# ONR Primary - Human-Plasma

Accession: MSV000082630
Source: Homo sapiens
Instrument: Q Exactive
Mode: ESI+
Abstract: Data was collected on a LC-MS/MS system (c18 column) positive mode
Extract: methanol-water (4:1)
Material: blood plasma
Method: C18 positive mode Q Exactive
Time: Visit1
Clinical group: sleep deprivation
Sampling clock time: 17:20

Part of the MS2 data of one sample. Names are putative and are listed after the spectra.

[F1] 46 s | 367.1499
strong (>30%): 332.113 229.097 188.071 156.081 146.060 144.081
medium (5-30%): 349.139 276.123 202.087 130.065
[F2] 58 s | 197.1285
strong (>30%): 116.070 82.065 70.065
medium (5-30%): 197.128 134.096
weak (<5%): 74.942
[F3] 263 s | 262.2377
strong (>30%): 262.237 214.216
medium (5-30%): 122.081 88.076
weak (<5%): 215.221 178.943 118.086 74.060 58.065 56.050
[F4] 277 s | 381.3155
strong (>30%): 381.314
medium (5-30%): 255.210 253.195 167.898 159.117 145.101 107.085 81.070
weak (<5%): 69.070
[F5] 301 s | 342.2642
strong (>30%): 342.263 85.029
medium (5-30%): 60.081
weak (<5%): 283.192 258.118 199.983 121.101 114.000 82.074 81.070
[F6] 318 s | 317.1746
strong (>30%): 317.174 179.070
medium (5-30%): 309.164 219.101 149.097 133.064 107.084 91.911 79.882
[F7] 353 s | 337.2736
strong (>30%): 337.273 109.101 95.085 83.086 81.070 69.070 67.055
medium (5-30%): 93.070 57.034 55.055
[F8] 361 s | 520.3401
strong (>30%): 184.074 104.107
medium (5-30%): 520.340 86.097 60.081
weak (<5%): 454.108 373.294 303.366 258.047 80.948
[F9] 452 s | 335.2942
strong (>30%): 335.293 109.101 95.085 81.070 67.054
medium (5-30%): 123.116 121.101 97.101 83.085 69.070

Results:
F1 (367.1499): C17H22N2O7, [M+H]+: 1-beta-D-Glucopyranosyl-L-tryptophan or an isomer (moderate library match). OC1C(O)C(O)C(CO)OC1n1cc(CC(N)C(=O)O)c2ccccc21
F2 (197.1285): C10H17N2O2+; most likely C10H16N2O2 as [M+H]+. No structure assigned.
F3 (262.2377): The ion is C14H32NO3+.
F4 (381.3155): Ion formula probably C27H41O+.
F5 (342.2642): Level 3: CAR 12:1 | C19H35NO4 | [M+H]+.
F6 (317.1746): The ion is C19H25O4+.
Structure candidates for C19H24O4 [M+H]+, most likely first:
COc1cc2c(c3c1CC(C)C(C)(CCC(C)=O)C3)COC2=O 9%
CCCc1cc2c(c(O)c1C(=O)O)C1C=CCCC1C(C)(C)O2 6%
CCCC=CC1OC(CO)C2OC3(Cc4ccccc4C3)OC12 4%
not listed 81%
F7 (337.2736): The ion is C21H37O3+.
F8 (520.3401): Lipid: LPC 18:2 (C26H50NO7P, [M+H]+).
F9 (335.2942): The ion is C22H39O2+.
